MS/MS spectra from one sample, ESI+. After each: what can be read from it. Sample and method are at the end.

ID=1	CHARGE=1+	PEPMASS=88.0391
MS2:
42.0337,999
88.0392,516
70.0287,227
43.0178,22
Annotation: Ion formula C3H6NO2+; adduct and structure open. Likely class: Carboxylic acids and derivatives. May be an in-source fragment. RT = 14.2 min Collision energy 50.
Assigned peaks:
  88.0392: C3H6NO2+ (precursor)
  70.0287: C3H4NO+ loss of H2O
  42.0337: C2H4N+ loss of CH2O2

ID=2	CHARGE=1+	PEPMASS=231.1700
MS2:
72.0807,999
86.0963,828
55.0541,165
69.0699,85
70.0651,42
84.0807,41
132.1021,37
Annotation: [M+H]+ of ValylIsoleucine (C11H22N2O3); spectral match. CCC(C)C(NC(=O)C(N)C(C)C)C(=O)O A positional isomer or stereoisomer could give the same spectrum. Compound class: Carboxylic acids and derivatives. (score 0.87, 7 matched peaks). RT = 14.2 min Collision energy 50.
Assigned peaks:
  132.1021: C6H14NO2+ loss of C5H9NO
  86.0963: C5H12N+ loss of C6H11NO3
  84.0807: C5H10N+ loss of C6H13NO3
  72.0807: C4H10N+ loss of C7H13NO3
  70.0651: C4H8N+ loss of C7H15NO3
  55.0541: C4H7+ loss of C7H16N2O3

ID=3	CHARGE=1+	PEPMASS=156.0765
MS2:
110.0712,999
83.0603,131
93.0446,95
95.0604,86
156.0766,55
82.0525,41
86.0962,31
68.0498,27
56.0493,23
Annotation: [M+H]+ of histidine (C6H9N3O2); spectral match. c1ncc(CC(N)C(=O)O)[nH]1. Compound class: Carboxylic acids and derivatives. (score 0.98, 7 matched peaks). RT = 14.1 min Collision energy 50.
Assigned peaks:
  156.0766: C6H10N3O2+ (precursor)
  110.0712: C5H8N3+ histidine immonium
  95.0604: C5H7N2+ loss of CH3NO2
  93.0446: C5H5N2+ loss of CH5NO2
  83.0603: C4H7N2+ from *Cc1cnc[nH]1
  68.0498: C4H6N+ loss of C2H4N2O2
  56.0493: C3H6N+ loss of C3H4N2O2

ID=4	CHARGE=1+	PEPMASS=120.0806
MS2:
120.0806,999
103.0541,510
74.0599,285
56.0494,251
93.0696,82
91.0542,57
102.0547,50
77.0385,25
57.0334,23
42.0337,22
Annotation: Ion formula C8H10N+; adduct and structure open. May be an in-source fragment. RT = 14.1 min Collision energy 50.
Assigned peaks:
  120.0806: C8H10N+ (precursor)
  103.0541: C8H7+ loss of NH3
  93.0696: C7H9+ loss of HCN
  91.0542: C7H7+ loss of CH3N
  77.0385: C6H5+ loss of C2H5N
  56.0494: C3H6N+ loss of C5H4
  42.0337: C2H4N+ loss of C6H6

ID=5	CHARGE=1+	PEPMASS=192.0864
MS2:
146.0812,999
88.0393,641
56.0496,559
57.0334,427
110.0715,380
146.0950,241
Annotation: Likely formula C7H13NO5 ([M+H]+, ion C7H14NO5+). Likely class: Carboxylic acids and derivatives. RT = 14.1 min Collision energy 50.
Assigned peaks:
  146.0812: C6H12NO3+ loss of CH2O2
  88.0393: C3H6NO2+ loss of C4H8O3
  57.0334: C3H5O+ loss of C4H9NO4
  56.0496: C3H6N+ loss of C4H8O5
Ranked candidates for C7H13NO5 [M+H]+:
  CC(NC(C(=O)O)C(C)O)C(=O)O: 0.24
  CC(CO)NC(CC(=O)O)C(=O)O: 0.08
  none of these: 0.68

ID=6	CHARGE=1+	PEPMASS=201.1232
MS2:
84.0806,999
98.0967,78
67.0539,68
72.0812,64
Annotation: Ion formula C9H17N2O3+; adduct and structure open. Likely class: Carboxylic acids and derivatives. May be an in-source fragment. RT = 14.1 min Collision energy 50.
Assigned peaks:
  98.0967: C6H12N+ loss of C3H5NO3
  84.0806: C5H10N+ loss of C4H7NO3
  72.0812: C4H10N+ loss of C5H7NO3
  67.0539: C5H7+ loss of C4H10N2O3

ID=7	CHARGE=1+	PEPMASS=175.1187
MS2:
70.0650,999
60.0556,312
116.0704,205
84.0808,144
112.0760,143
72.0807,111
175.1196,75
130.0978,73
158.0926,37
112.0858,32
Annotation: [M+H]+ of Arginine (C6H14N4O2); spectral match. N=C(N)NCCCC(N)C(=O)O. Class: Organic acids and derivatives > Carboxylic acids and derivatives. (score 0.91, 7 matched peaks). RT = 14.2 min Collision energy 50.
Assigned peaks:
  175.1196: C6H15N4O2+ (precursor)
  158.0926: C6H12N3O2+ loss of NH3
  130.0978: C5H12N3O+ loss of CH3NO
  116.0704: C5H10NO2+ from *CCCC(N)C(=O)O
  112.0858: C5H10N3+ loss of CH5NO2
  72.0807: C4H10N+ loss of C2H5N3O2
  70.0650: C4H8N+ loss of C2H7N3O2

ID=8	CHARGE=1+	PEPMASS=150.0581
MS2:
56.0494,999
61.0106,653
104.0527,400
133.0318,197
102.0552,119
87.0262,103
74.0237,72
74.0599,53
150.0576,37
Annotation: Putatively Methionine (C5H11NO2S, [M+H]+): C(CC(N)C(=O)O)SC. Belongs to Organic acids and derivatives > Carboxylic acids and derivatives. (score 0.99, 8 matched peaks). RT = 14.2 min Collision energy 50.
Assigned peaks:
  150.0576: C5H12NO2S+ (precursor)
  133.0318: C5H9O2S+ loss of NH3
  104.0527: C4H10NS+ loss of CH2O2
  102.0552: C4H8NO2+ loss of CH4S
  87.0262: C4H7S+ loss of CH5NO2
  74.0599: C3H8NO+ loss of C2H4OS
  74.0237: C2H4NO2+ loss of C3H8S
  61.0106: C2H5S+ loss of C3H7NO2
  56.0494: C3H6N+ loss of C2H6O2S

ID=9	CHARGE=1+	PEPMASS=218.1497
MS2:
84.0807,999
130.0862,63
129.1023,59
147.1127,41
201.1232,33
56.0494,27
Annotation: Ion formula C9H20N3O3+; adduct and structure open. Likely class: Carboxylic acids and derivatives. RT = 14.1 min Collision energy 50.
Assigned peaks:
  147.1127: C6H15N2O2+ loss of C3H5NO
  130.0862: C6H12NO2+ loss of C3H8N2O
  129.1023: C6H13N2O+ loss of C3H7NO2
  84.0807: C5H10N+ loss of C4H10N2O3

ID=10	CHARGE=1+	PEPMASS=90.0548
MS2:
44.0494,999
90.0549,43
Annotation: Ion formula C3H8NO2+; adduct and structure open. RT = 14.2 min Collision energy 50.
Assigned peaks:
  90.0549: C3H8NO2+ (precursor)
  44.0494: C2H6N+ loss of CH2O2
Ranked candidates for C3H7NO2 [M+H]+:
  Alanine, CC(N)C(=O)O: 0.34
  none of these: 0.66

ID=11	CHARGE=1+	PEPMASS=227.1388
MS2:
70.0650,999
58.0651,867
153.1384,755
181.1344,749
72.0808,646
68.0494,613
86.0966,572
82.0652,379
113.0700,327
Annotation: Likely formula C11H18N2O3 ([M+H]+, ion C11H19N2O3+). Likely class: Carboxylic acids and derivatives. RT = 14.2 min Collision energy 50.
Assigned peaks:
  153.1384: C9H17N2+ loss of C2H2O3
  113.0700: C5H9N2O+ loss of C6H10O2
  86.0966: C5H12N+ loss of C6H7NO3
  82.0652: C5H8N+ loss of C6H11NO3
  72.0808: C4H10N+ loss of C7H9NO3
  70.0650: C4H8N+ loss of C7H11NO3
  68.0494: C4H6N+ loss of C7H13NO3
  58.0651: C3H8N+ loss of C8H11NO3
Ranked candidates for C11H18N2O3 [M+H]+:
  cyclo(L-Leu-L-4-Hyp), CC(C)CC1NC(=O)C2CC(O)CN2C1=O: 0.12
  CC(C)CC1NC(=O)C2C(O)CCN2C1=O: 0.10
  CCC(C)C1NC(=O)C2C(O)CCN2C1=O: 0.07
  CCC(C)C1NC(=O)C2CCC(O)N2C1=O: 0.04
  Staphyloamide A, CCC(C)C1NC(=O)C2(O)CCCN2C1=O: 0.04
  none of these: 0.63

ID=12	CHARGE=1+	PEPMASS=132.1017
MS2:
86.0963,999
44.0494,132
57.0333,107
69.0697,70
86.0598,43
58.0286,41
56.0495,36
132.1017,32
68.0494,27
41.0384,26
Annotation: [M+H]+ of C6H13NO2. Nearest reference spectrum Leucine, NC(CC(C)C)C(=O)O; the fit is partial, so an isomer is as likely. Alternative with the same formula: Norleucine (CCCCC(N)C(=O)O). Class: Organic acids and derivatives / Carboxylic acids and derivatives. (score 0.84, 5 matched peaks). RT = 14.1 min Collision energy 50.
Assigned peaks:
  132.1017: C6H14NO2+ (precursor)
  86.0963: C5H12N+ loss of CH2O2
  69.0697: C5H9+ loss of CH5NO2
  44.0494: C2H6N+ loss of C4H8O2
  41.0384: C3H5+ loss of C3H9NO2

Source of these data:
MS platform: Thermo Orbitrap Exploris 240
Run type: pooled QC
Run details: material: Bacterial cells
Data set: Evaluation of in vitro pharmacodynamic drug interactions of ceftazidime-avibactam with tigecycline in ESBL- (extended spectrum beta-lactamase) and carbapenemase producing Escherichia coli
